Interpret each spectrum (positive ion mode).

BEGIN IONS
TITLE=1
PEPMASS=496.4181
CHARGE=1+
479.3896 2
283.1736 67 C12H27O7+
239.1473 5 C10H23O6+
195.1212 6 C8H19O5+
177.1113 23
133.0852 62
89.0592 100
87.0435 2
85.1007 3
71.9503 10
71.0852 3
57.0698 3
END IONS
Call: C26H58NO7+; most likely C26H54O7 as [M+NH4]+. No structure assigned. Class: Organooxygen compounds. Estimated probability 0.92. RT 672 s.
Possible structures for C26H54O7 [M+NH4]+ (probability): 3,6,9,12,15,18-Hexaoxadotriacontan-1-ol, CCCCCCCCCCCCCCOCCOCCOCCOCCOCCOCCO 0.30; CCCCCCCCCCCCC(C)OCCOCCOCCOCCOCCOCCO (in silico) 0.07; none of these 0.63

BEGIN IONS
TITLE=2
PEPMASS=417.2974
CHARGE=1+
354.2693 6
336.2596 6
318.2492 6
215.1266 3
167.0329 5 C8H7O4+
149.0225 100 C8H5O3+
137.0454 2
125.1315 4 C9H17+
123.1159 2
121.1001 3
109.1006 4
107.0849 2
97.1007 3
95.0848 5
85.1006 12 C6H13+
83.0850 27 C6H11+
81.0695 5
71.0851 23 C5H11+
69.0695 47 C5H9+
67.0541 3
57.0699 18 C4H9+
55.0542 6 C4H7+
END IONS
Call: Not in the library, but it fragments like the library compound (CC(CC(=O)OCC=CCO)C1CCC2C3CCC4CC(O)CCC4(C)C3CCC12C) offset by -16.0313 = -CH4. Likely C26H40O4, observed as [M+H]+. The scaffold is a hypothesis. RT 673 s.

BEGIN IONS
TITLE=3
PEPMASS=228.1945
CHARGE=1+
228.1949 13 precursor
211.1680 10 C13H23O2+ loss of NH3
193.1576 31 C13H21O+ loss of H2O + NH3
175.1471 64 C13H19+ loss of 2 H2O + NH3
151.1472 12 C11H19+ loss of C2H7NO2
147.1159 10 C11H15+ loss of C2H11NO2
137.0954 8
135.1161 7 C10H15+ loss of C3H11NO2
133.1004 18 C10H13+ loss of C3H13NO2
123.1161 8 C9H15+ loss of C4H11NO2
119.0847 14 C9H11+ loss of C4H15NO2
111.0798 11 C7H11O+ loss of C6H15NO
109.1005 67 C8H13+ loss of C5H13NO2
97.1006 30 C7H13+ loss of C6H13NO2
97.0642 8 C6H9O+ loss of C7H17NO
95.0849 100 C7H11+ loss of C6H15NO2
93.0694 10 C7H9+ loss of C6H17NO2
83.0850 43 C6H11+ loss of C7H15NO2
81.0694 41 C6H9+ loss of C7H17NO2
69.0695 20 C5H9+ loss of C8H17NO2
67.0539 23 C5H7+ loss of C8H19NO2
55.0543 12 C4H7+ loss of C9H19NO2
END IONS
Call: Composition C13H26NO2+; not identified further. Class: Fatty Acyls. Estimated probability 1.00. RT 674 s.

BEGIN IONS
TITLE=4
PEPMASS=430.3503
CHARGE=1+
381.2975 33 C23H41O4+ loss of CH7NO
380.3219 23
367.2821 55 C22H39O4+ loss of C2H9NO
349.2716 57 C22H37O3+ loss of C2H11NO2
348.2962 40
335.2925 23 C22H39O2+ loss of C2H9NO3
331.2609 68 C22H35O2+ loss of C2H13NO3
303.2662 19 C21H35O+ loss of C3H13NO4
149.1317 19 C11H17+
135.1161 23 C10H15+
125.0954 24 C8H13O+
123.1161 30 C9H15+
121.1005 27
109.1005 52 C8H13+
97.1006 28 C7H13+
95.0850 100 C7H11+
93.0696 19 C7H9+
83.0851 29 C6H11+
81.0695 60 C6H9+
71.8919 34
69.0695 27 C5H9+
67.0539 21 C5H7+
END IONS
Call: C24H48NO5+; most likely C24H44O5 as [M+NH4]+. No structure assigned. Estimated probability 0.94. RT 676 s.
Possible structures for C24H44O5 [M+NH4]+ (probability): CCCCCCCCCCCCCCCCC1(OC)C=CC(CC(=O)OC)OO1 0.17; none of these 0.83

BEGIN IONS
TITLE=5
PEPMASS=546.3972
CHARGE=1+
511.3600 96 C29H51O7+ loss of H2O + NH3
483.3844 44
327.2522 25
259.1526 100 C13H23O5+
253.2147 20 C16H29O2+
217.1937 17 C16H25+
203.1264 34 C10H19O4+
189.1114 23 C9H17O4+
170.1166 32 C9H16NO2+
167.1058 25 C10H15O2+
153.0904 18 C9H13O2+
135.0795 18 C9H11O+
125.0954 58 C8H13O+
121.1004 19
109.1006 19 C8H13+
107.0850 34 C8H11+
97.1006 41 C7H13+
95.0849 28 C7H11+
83.0850 32 C6H11+
81.0693 28 C6H9+
69.0695 21 C5H9+
67.0541 18 C5H7+
END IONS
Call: Composition C29H56NO8+; not identified further. Estimated probability 1.00. RT 676 s.

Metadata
Source given for the study: environmental samples
Study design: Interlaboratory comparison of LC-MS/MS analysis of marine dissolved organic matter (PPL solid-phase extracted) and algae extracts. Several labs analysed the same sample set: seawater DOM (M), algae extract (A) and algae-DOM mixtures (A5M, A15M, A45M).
Method: laboratory 30
Material: algae extract 45% in marine DOM
Extract: PPL solid-phase extraction
Dataset: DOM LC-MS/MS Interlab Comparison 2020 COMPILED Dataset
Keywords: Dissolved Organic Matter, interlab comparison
